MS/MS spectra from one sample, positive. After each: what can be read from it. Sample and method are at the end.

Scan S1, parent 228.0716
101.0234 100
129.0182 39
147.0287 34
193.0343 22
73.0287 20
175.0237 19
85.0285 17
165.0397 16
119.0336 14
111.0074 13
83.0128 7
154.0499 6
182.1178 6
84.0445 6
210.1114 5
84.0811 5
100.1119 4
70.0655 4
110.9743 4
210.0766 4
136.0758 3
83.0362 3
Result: Ion C6H14NO8+, likely [M+NH4]+ of C6H10O8; structure open. RT = 183 s.
Assigned peaks: 73.0287: C3H5O2+; 83.0128: C4H3O2+; 85.0285: C4H5O2+; 101.0234: C4H5O3+; 111.0074: C5H3O3+; 119.0336: C4H7O4+; 129.0182: C5H5O4+; 147.0287: C5H7O5+; 165.0397: C5H9O6+; 175.0237: C6H7O6+; 193.0343: C6H9O7+
Possible structures for C6H10O8 [M+NH4]+ (probability): 5-formyloxy-2,3,4,5-tetrahydroxypentanoic acid, O=COC(O)C(O)C(O)C(O)C(=O)O (0.39); Mucic acid, O=C(O)C(O)C(O)C(O)C(O)C(=O)O (0.08); 3,4,5,5,6-pentahydroxyoxane-2-carboxylic acid, O=C(O)C1OC(O)C(O)(O)C(O)C1O (0.06); 3,3,4,5,6-pentahydroxyoxane-2-carboxylic acid, O=C(O)C1OC(O)C(O)C(O)C1(O)O (0.03); something else (0.44)

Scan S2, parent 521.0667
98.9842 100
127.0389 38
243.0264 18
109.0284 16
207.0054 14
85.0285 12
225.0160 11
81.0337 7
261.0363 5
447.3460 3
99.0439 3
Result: The ion is C12H27O18P2+. RT = 256 s.
Assigned peaks: 81.0337: C5H5O+; 85.0285: C4H5O2+; 98.9842: H4O4P+; 109.0284: C6H5O2+; 127.0389: C6H7O3+; 207.0054: C6H8O6P+; 225.0160: C6H10O7P+; 243.0264: C6H12O8P+; 261.0363: C6H14O9P+
Possible structures for C6H13O9P [2M+H]+ (probability): Glucose 6-phosphate, O=P(O)(O)OCC1OC(O)C(O)C(O)C1O (0.38); something else (0.62)

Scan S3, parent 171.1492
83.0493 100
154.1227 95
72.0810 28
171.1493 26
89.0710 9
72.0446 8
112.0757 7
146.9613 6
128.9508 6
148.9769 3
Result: Ion C9H19N2O+, likely [M+H]+ of C9H18N2O; structure open. RT = 195 s.
Assigned peaks: 72.0446: C3H6NO+; 72.0810: C4H10N+; 83.0493: C5H7O+; 89.0710: C3H9N2O+; 112.0757: C6H10NO+; 154.1227: C9H16NO+; 171.1493: precursor
Possible structures for C9H18N2O [M+H]+ (probability): N-(4-aminobutyl)-3-methylbut-2-enamide, CC(C)=CC(=O)NCCCCN (0.36); N-(4-aminobutyl)-2-methylbut-2-enamide, CC=C(C)C(=O)NCCCCN (0.12); something else (0.52)

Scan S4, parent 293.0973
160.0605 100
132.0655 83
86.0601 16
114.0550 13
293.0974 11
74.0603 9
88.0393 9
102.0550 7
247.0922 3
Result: Level 2: EDTA | C10H16N2O8 | [M+H]+ | O=C(O)CN(CCN(CC(=O)O)CC(=O)O)CC(=O)O. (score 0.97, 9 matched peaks). RT = 250 s.
Assigned peaks: 74.0603: C3H8NO+; 86.0601: C4H8NO+; 88.0393: C3H6NO2+; 102.0550: C4H8NO2+; 114.0550: C5H8NO2+; 132.0655: C5H10NO3+; 160.0605: C6H10NO4+ from *CCN(CC(=O)O)CC(=O)O; 247.0922: C9H15N2O6+; 293.0974: precursor

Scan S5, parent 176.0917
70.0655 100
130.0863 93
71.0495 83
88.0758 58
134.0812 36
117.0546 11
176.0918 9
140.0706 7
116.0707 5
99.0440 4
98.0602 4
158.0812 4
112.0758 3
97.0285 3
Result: Ion C7H14NO4+, likely [M+H]+ of C7H13NO4; structure open. RT = 194 s.
Assigned peaks: 70.0655: C4H8N+; 71.0495: C4H7O+; 88.0758: C4H10NO+; 99.0440: C5H7O2+; 116.0707: C5H10NO2+; 117.0546: C5H9O3+; 130.0863: C6H12NO2+; 134.0812: C5H12NO3+; 140.0706: C7H10NO2+; 176.0918: precursor
Possible structures for C7H13NO4 [M+H]+ (probability): 5-acetamido-2-hydroxypentanoic acid, CC(=O)NCCCC(O)C(=O)O (0.11); 2-acetamido-5-hydroxypentanoic acid, CC(=O)NC(CCCO)C(=O)O (in silico) (0.07); something else (0.82)

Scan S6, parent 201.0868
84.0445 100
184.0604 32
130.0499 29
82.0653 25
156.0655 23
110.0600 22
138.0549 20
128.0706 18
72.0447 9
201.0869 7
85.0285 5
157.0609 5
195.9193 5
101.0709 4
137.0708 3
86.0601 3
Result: The ion is C8H13N2O4+. Class: Carboxylic acids and derivatives. RT = 248 s.
Assigned peaks: 72.0447: C3H6NO+; 82.0653: C5H8N+; 84.0445: C4H6NO+; 85.0285: C4H5O2+; 110.0600: C6H8NO+; 128.0706: C6H10NO2+; 130.0499: C5H8NO3+; 138.0549: C7H8NO2+; 156.0655: C7H10NO3+; 157.0609: C6H9N2O3+; 184.0604: C8H10NO4+; 201.0869: precursor

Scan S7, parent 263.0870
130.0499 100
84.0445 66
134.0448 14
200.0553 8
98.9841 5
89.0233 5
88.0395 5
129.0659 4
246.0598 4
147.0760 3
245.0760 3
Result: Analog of .gamma.-Glutamyl-L-glutamic Acid (NC(CCC(=O)NC(CCC(=O)O)C(=O)O)C(=O)O); mass difference -14.0157, -CH2. Formula C9H14N2O7, [M+H]+. Likely change: one CH2 fewer (demethylated form or lower homolog). The formula is firmer than the structure. RT = 263 s.
Assigned peaks: 84.0445: C4H6NO+; 88.0395: C3H6NO2+; 130.0499: C5H8NO3+; 134.0448: C4H8NO4+; 147.0760: C5H11N2O3+; 200.0553: C8H10NO5+; 245.0760: C9H13N2O6+; 246.0598: C9H12NO7+

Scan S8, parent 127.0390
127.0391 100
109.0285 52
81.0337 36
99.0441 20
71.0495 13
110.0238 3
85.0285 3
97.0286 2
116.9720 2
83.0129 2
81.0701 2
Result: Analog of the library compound (Cc1cc(O)c(C)o1); mass difference +13.9793, +O -H2. So [M+H]+ of C6H6O3. Most simply CH2 oxidized to a carbonyl, position undetermined. Treat the relationship as a lead only. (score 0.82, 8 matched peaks). RT = 207 s.
Assigned peaks: 71.0495: C4H7O+; 81.0337: C5H5O+; 83.0129: C4H3O2+; 85.0285: C4H5O2+; 99.0441: C5H7O2+; 109.0285: C6H5O2+; 127.0391: precursor

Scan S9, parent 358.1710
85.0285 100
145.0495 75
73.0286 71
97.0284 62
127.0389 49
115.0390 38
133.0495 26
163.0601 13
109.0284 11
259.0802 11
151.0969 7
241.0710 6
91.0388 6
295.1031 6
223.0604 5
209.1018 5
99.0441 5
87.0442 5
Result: Ion C13H28NO10+, likely [M+NH4]+ of C13H24O10; structure open. RT = 228 s.
Assigned peaks: 73.0286: C3H5O2+; 85.0285: C4H5O2+; 87.0442: C4H7O2+; 91.0388: C3H7O3+; 97.0284: C5H5O2+; 99.0441: C5H7O2+; 109.0284: C6H5O2+; 115.0390: C5H7O3+; 127.0389: C6H7O3+; 133.0495: C5H9O4+; 145.0495: C6H9O4+; 151.0969: C6H15O4+; 163.0601: C6H11O5+; 209.1018: C8H17O6+; 241.0710: C11H13O6+; 259.0802: C11H15O7+; 295.1031: C11H19O9+
Possible structures for C13H24O10 [M+NH4]+ (probability): Gaultherioside, CCOC1OC(COC2OCC(O)C(O)C2O)C(O)C(O)C1O (0.56); CCOC1OCC(O)C(O)C1OC1OC(CO)C(O)C(O)C1O (0.04); something else (0.40)

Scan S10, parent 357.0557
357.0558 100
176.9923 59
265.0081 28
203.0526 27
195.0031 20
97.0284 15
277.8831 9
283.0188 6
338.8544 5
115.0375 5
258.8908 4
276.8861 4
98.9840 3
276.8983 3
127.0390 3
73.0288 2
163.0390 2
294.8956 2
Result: Ion C9H19NaO11P+, likely [M+Na]+ of C9H19O11P; structure open. RT = 236 s.
Assigned peaks: 97.0284: C5H5O2+; 115.0375: C3H8NaO3+; 127.0390: C6H7O3+; 176.9923: C3H7NaO5P+; 195.0031: C3H9NaO6P+; 203.0526: C6H12NaO6+; 265.0081: C6H11NaO8P+; 283.0188: C6H13NaO9P+; 357.0558: precursor
Possible structures for C9H19O11P [M+Na]+ (probability): Glycerylphosphoinositol, O=P(O)(OCC(O)CO)OC1C(O)C(O)C(O)C(O)C1O (0.40); O=P(O)(OC(CO)CO)OC1C(O)C(O)C(O)C(O)C1O (in silico) (0.05); O=P(O)(OCC(O)CO)OC1OC(CO)C(O)C(O)C1O (0.04); something else (0.51)

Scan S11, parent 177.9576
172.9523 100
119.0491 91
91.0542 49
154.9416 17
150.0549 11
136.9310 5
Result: No annotation. RT = 247 s

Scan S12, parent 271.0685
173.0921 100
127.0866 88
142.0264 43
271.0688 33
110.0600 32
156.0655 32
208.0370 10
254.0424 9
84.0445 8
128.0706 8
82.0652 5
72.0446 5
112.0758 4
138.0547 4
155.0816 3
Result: The ion is C7H16N2O7P+. RT = 192 s.
Assigned peaks: 72.0446: C3H6NO+; 82.0652: C5H8N+; 84.0445: C4H6NO+; 110.0600: C6H8NO+; 112.0758: C6H10NO+; 127.0866: C6H11N2O+; 128.0706: C6H10NO2+; 138.0547: C7H8NO2+; 142.0264: C2H9NO4P+; 173.0921: C7H13N2O3+; 208.0370: C6H11NO5P+; 254.0424: C7H13NO7P+; 271.0688: precursor

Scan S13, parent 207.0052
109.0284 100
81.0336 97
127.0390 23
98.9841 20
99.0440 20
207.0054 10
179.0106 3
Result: The ion is C6H8O6P+. RT = 250 s.
Assigned peaks: 81.0336: C5H5O+; 98.9841: H4O4P+; 99.0440: C5H7O2+; 109.0284: C6H5O2+; 127.0390: C6H7O3+; 207.0054: precursor

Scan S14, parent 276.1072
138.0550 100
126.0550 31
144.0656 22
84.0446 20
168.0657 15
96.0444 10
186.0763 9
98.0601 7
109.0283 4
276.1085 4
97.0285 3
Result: The ion is C11H18NO7+. Class: Organooxygen compounds. RT = 214 s.
Assigned peaks: 84.0446: C4H6NO+; 96.0444: C5H6NO+; 98.0601: C5H8NO+; 126.0550: C6H8NO2+; 138.0550: C7H8NO2+; 144.0656: C6H10NO3+; 168.0657: C8H10NO3+; 186.0763: C8H12NO4+; 276.1085: precursor

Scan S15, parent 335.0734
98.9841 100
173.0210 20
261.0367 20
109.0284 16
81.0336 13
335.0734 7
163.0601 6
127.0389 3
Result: Ion C9H20O11P+, likely [M+H]+ of C9H19O11P; structure open. RT = 243 s.
Assigned peaks: 81.0336: C5H5O+; 98.9841: H4O4P+; 109.0284: C6H5O2+; 163.0601: C6H11O5+; 173.0210: C3H10O6P+; 261.0367: C6H14O9P+; 335.0734: precursor
Possible structures for C9H19O11P [M+H]+ (probability): Glycerylphosphoinositol, O=P(O)(OCC(O)CO)OC1C(O)C(O)C(O)C(O)C1O (0.39); O=P(O)(OCC(O)CO)OC1OC(CO)C(O)C(O)C1O (0.04); O=P(O)(OC(CO)CO)OC1C(O)C(O)C(O)C(O)C1O (in silico) (0.03); something else (0.54)

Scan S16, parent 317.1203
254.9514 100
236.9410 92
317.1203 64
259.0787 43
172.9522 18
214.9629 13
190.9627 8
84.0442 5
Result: Unknown. RT = 231 s

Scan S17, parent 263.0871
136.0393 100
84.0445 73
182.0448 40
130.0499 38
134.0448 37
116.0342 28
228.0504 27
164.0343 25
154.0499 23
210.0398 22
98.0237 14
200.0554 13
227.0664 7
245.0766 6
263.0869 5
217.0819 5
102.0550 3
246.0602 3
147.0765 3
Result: Ion C9H15N2O7+, likely [M+H]+ of C9H14N2O7; structure open. RT = 198 s.
Assigned peaks: 84.0445: C4H6NO+; 98.0237: C4H4NO2+; 116.0342: C4H6NO3+; 130.0499: C5H8NO3+; 134.0448: C4H8NO4+; 136.0393: C7H6NO2+; 154.0499: C7H8NO3+; 164.0343: C8H6NO3+; 182.0448: C8H8NO4+; 200.0554: C8H10NO5+; 210.0398: C9H8NO5+; 217.0819: C8H13N2O5+; 227.0664: C9H11N2O5+; 228.0504: C9H10NO6+; 245.0766: C9H13N2O6+; 263.0869: precursor
Possible structures for C9H14N2O7 [M+H]+ (probability): NC(=O)CCC(NC(=O)C(O)CC(=O)O)C(=O)O (in silico) (0.16); NC(CCC(=O)O)C(=O)NC(CC(=O)O)C(=O)O (0.07); something else (0.77)

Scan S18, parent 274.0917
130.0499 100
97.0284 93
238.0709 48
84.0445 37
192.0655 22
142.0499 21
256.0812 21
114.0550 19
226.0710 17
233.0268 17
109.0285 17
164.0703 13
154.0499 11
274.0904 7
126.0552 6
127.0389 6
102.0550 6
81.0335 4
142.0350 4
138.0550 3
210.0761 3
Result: The ion is C11H16NO7+. Class: Carboxylic acids and derivatives. RT = 191 s.
Assigned peaks: 81.0335: C5H5O+; 84.0445: C4H6NO+; 97.0284: C5H5O2+; 102.0550: C4H8NO2+; 109.0285: C6H5O2+; 114.0550: C5H8NO2+; 126.0552: C6H8NO2+; 127.0389: C6H7O3+; 130.0499: C5H8NO3+; 142.0499: C6H8NO3+; 154.0499: C7H8NO3+; 164.0703: C9H10NO2+; 192.0655: C10H10NO3+; 226.0710: C10H12NO5+; 238.0709: C11H12NO5+; 256.0812: C11H14NO6+; 274.0904: precursor
Possible structures for C11H17NO8 [M+H-H2O]+ (probability): N-Fructosyl pyroglutamate, O=C(O)C1CCC(=O)N1CC1(O)OC(CO)C(O)C1O (0.12); O=C(O)C1CCC(=O)N1CC1(O)OCC(O)C(O)C1O (0.07); O=C(CN1C(=O)CCC1C(=O)O)C(O)C(O)C(O)CO (0.04); something else (0.77)

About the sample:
Study organism: Solanum lycopersicum
Acquired on: Q Exactive
Preparation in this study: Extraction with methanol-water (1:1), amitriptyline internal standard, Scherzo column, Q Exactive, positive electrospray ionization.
Extract: methanol-water (1:1)
Method: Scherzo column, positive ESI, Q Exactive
Title: Tomato Endophyte Positive Mode
Tags: Tomato, Endophyte
